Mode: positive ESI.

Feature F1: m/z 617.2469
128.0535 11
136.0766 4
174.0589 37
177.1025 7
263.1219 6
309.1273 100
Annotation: Ion formula C30H41N4O6S2+; adduct and structure open. Class: Carboxylic acids and derivatives. It comes off at 4.7 min.
Annotated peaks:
  m/z 263.1219 C14H19N2OS+
  m/z 177.1025 C10H13N2O+
  m/z 174.0589 C7H12NO2S+
  m/z 136.0766 C8H10NO+
  m/z 128.0535 C6H10NS+

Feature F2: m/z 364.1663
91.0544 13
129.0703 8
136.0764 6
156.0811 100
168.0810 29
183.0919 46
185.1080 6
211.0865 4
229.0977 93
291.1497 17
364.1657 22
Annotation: C21H22N3O3+; most likely C21H21N3O3 as [M+H]+. No structure assigned. It comes off at 6.1 min.
Annotated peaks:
  m/z 364.1657 C21H22N3O3+ (precursor)
  m/z 291.1497 C19H19N2O+ loss of C2H3NO2
  m/z 229.0977 C13H13N2O2+ loss of C8H9NO
  m/z 211.0865 C13H11N2O+ loss of C8H11NO2
  m/z 185.1080 C12H13N2+ loss of C9H9NO3
  m/z 183.0919 C12H11N2+ loss of C9H11NO3
  m/z 168.0810 C12H10N+ loss of C9H12N2O3
  m/z 156.0811 C11H10N+
  m/z 136.0764 C8H10NO+
  m/z 129.0703 C10H9+
  m/z 91.0544 C7H7+
Ranked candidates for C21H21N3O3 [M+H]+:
  O=C(Cc1ccccc1)NCC1NC(C(=O)O)Cc2c1[nH]c1ccccc21 (in silico) 22%
  not listed 78%

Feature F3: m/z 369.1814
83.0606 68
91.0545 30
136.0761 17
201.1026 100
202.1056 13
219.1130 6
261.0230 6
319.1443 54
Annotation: C21H25N2O4+; most likely C21H24N2O4 as [M+H]+. No structure assigned. It comes off at 7.0 min.
Annotated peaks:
  m/z 319.1443 C20H19N2O2+ loss of CH6O2
  m/z 219.1130 C12H15N2O2+ loss of C9H10O2
  m/z 201.1026 C12H13N2O+ loss of C9H12O3
  m/z 136.0761 C8H10NO+
  m/z 91.0545 C7H7+
  m/z 83.0606 C4H7N2+

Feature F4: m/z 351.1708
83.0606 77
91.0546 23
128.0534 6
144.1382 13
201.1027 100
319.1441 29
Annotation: Tentative composition C21H23N2O3+. Another ion of the same compound would help confirm this. It comes off at 7.0 min.
Annotated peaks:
  m/z 319.1441 C20H19N2O2+ loss of CH4O
  m/z 201.1027 C12H13N2O+ loss of C9H10O2
  m/z 91.0546 C7H7+
  m/z 83.0606 C4H7N2+

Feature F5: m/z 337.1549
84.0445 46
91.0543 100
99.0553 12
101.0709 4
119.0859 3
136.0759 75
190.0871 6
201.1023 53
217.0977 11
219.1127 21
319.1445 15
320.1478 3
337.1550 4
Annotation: Ion formula C20H21N2O3+; adduct and structure open. It comes off at 7.2 min.
Annotated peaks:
  m/z 337.1550 C20H21N2O3+ (precursor)
  m/z 319.1445 C20H19N2O2+ loss of H2O
  m/z 219.1127 C12H15N2O2+ loss of C8H6O
  m/z 217.0977 C12H13N2O2+ loss of C8H8O
  m/z 201.1023 C12H13N2O+ loss of C8H8O2
  m/z 190.0871 C11H12NO2+ loss of C9H9NO
  m/z 136.0759 C8H10NO+
  m/z 99.0553 C4H7N2O+
  m/z 91.0543 C7H7+
  m/z 84.0445 C4H6NO+

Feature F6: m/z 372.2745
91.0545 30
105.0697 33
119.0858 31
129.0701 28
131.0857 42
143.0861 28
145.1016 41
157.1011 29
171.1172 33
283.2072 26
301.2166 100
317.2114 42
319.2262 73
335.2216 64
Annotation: Formula C20H34O5, ion [M+NH4]+. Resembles dinoprost (C(=CC1C(O)CC(O)C1CC=CCCCC(=O)O)C(O)CCCCC) but not peak for peak; possibly an isomer. Belongs to Lipids and lipid-like molecules / Fatty Acyls. It comes off at 8.0 min.
Annotated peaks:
  m/z 319.2262 C20H31O3+ loss of 2 H2O + NH3
  m/z 301.2166 C20H29O2+ loss of H9NO3
  m/z 283.2072 C20H27O+ loss of H11NO4
  m/z 171.1172 C13H15+
  m/z 157.1011 C12H13+
  m/z 145.1016 C11H13+
  m/z 143.0861 C11H11+
  m/z 131.0857 C10H11+
  m/z 129.0701 C10H9+
  m/z 119.0858 C9H11+
  m/z 105.0697 C8H9+
  m/z 91.0545 C7H7+

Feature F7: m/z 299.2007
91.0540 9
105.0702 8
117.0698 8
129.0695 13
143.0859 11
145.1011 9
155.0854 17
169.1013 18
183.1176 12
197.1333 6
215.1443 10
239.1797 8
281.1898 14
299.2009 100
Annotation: Ion formula C20H27O2+; adduct and structure open. It comes off at 8.3 min.
Annotated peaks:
  m/z 299.2009 C20H27O2+ (precursor)
  m/z 281.1898 C20H25O+ loss of H2O
  m/z 239.1797 C18H23+ loss of C2H4O2
  m/z 215.1443 C15H19O+ loss of C5H8O
  m/z 197.1333 C15H17+ loss of C5H10O2
  m/z 183.1176 C14H15+ loss of C6H12O2
  m/z 169.1013 C13H13+ loss of C7H14O2
  m/z 155.0854 C12H11+ loss of C8H16O2
  m/z 145.1011 C11H13+ loss of C9H14O2
  m/z 143.0859 C11H11+ loss of C9H16O2
  m/z 129.0695 C10H9+ loss of C10H18O2
  m/z 117.0698 C9H9+ loss of C11H18O2
  m/z 105.0702 C8H9+ loss of C12H18O2
  m/z 91.0540 C7H7+

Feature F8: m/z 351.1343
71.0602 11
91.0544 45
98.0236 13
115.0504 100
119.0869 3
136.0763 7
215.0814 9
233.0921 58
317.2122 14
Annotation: Tentative composition C20H19N2O4+. It comes off at 8.5 min.
Annotated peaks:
  m/z 233.0921 C12H13N2O3+ loss of C8H6O
  m/z 215.0814 C12H11N2O2+ loss of C8H8O2
  m/z 136.0763 C8H10NO+
  m/z 115.0504 C4H7N2O2+
  m/z 98.0236 C4H4NO2+
  m/z 91.0544 C7H7+
  m/z 71.0602 C3H7N2+

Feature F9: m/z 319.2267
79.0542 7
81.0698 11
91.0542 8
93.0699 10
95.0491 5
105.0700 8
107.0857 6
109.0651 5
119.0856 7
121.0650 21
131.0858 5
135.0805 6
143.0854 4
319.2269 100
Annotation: Ion formula C20H31O3+; adduct and structure open. It comes off at 8.6 min.
Annotated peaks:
  m/z 319.2269 C20H31O3+ (precursor)
  m/z 143.0854 C11H11+ loss of C9H20O3
  m/z 135.0805 C9H11O+ loss of C11H20O2
  m/z 131.0858 C10H11+ loss of C10H20O3
  m/z 121.0650 C8H9O+ loss of C12H22O2
  m/z 119.0856 C9H11+
  m/z 109.0651 C7H9O+
  m/z 107.0857 C8H11+
  m/z 105.0700 C8H9+
  m/z 95.0491 C6H7O+
  m/z 93.0699 C7H9+
  m/z 91.0542 C7H7+
  m/z 81.0698 C6H9+
  m/z 79.0542 C6H7+
Ranked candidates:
  CCCCCCC=CC1=C(CC=CCCCC(=O)O)C(=O)CC1 as [M+H]+ 13%
  Prostaglandin A1, CCCCCC(O)C=CC1C=CC(=O)C1CCCCCCC(=O)O as [M+H-H2O]+ 5%
  CCCCCC=CC=C1C(=O)CCC1CC=CCCCC(=O)O as [M+H]+ 4%
  CCCCCC(O)C=CC1=C(CCCCCCC(=O)O)CCC1=O as [M+H-H2O]+ 3%
  not listed 75%

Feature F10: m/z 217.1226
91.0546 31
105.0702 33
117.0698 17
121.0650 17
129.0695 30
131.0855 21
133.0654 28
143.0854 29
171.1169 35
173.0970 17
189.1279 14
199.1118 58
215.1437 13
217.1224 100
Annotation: Ion formula C14H17O2+; adduct and structure open. It comes off at 9.3 min.
Annotated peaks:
  m/z 217.1224 C14H17O2+ (precursor)
  m/z 199.1118 C14H15O+ loss of H2O
  m/z 189.1279 C13H17O+ loss of CO
  m/z 173.0970 C12H13O+ loss of C2H4O
  m/z 171.1169 C13H15+ loss of CH2O2
  m/z 143.0854 C11H11+ loss of C3H6O2
  m/z 133.0654 C9H9O+ loss of C5H8O
  m/z 131.0855 C10H11+ loss of C4H6O2
  m/z 129.0695 C10H9+ loss of C4H8O2
  m/z 121.0650 C8H9O+ loss of C6H8O
  m/z 117.0698 C9H9+ loss of C5H8O2
  m/z 105.0702 C8H9+ loss of C6H8O2
  m/z 91.0546 C7H7+ loss of C7H10O2

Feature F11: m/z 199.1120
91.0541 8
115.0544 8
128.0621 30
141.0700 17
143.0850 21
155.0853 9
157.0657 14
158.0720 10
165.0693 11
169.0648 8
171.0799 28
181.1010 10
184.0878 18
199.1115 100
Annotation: Ion formula C14H15O+; adduct and structure open. It comes off at 9.4 min.
Annotated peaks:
  m/z 199.1115 C14H15O+ (precursor)
  m/z 184.0878 C13H12O+•
  m/z 181.1010 C14H13+ loss of H2O
  m/z 171.0799 C12H11O+ loss of C2H4
  m/z 169.0648 C12H9O+ loss of C2H6
  m/z 165.0693 C13H9+ loss of CH6O
  m/z 158.0720 C11H10O+•
  m/z 157.0657 C11H9O+ loss of C3H6
  m/z 155.0853 C12H11+ loss of C2H4O
  m/z 143.0850 C11H11+ loss of C3H4O
  m/z 141.0700 C11H9+ loss of C3H6O
  m/z 128.0621 C10H8+•
  m/z 115.0544 C9H7+ loss of C5H8O
  m/z 91.0541 C7H7+ loss of C7H8O

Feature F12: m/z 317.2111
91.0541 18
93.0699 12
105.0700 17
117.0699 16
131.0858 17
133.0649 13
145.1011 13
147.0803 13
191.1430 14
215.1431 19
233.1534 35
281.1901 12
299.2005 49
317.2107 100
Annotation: Ion formula C20H29O3+; adduct and structure open. It comes off at 10.1 min.
Annotated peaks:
  m/z 317.2107 C20H29O3+ (precursor)
  m/z 299.2005 C20H27O2+ loss of H2O
  m/z 281.1901 C20H25O+ loss of 2 H2O
  m/z 233.1534 C15H21O2+ loss of C5H8O
  m/z 215.1431 C15H19O+ loss of C5H10O2
  m/z 191.1430 C13H19O+ loss of C7H10O2
  m/z 147.0803 C10H11O+ loss of C10H18O2
  m/z 145.1011 C11H13+ loss of C9H16O3
  m/z 133.0649 C9H9O+ loss of C11H20O2
  m/z 131.0858 C10H11+ loss of C10H18O3
  m/z 117.0699 C9H9+
  m/z 105.0700 C8H9+
  m/z 93.0699 C7H9+
  m/z 91.0541 C7H7+

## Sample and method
Source: Mus musculus
Mass spectrometer: impact II
Preparation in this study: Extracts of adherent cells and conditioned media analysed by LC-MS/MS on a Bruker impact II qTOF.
Dose: MOI 20
Material: conditioned medium
Strain: RAW264.7
Time: 24 h post exposure
Treatment: exposed to B. thailandensis
Project: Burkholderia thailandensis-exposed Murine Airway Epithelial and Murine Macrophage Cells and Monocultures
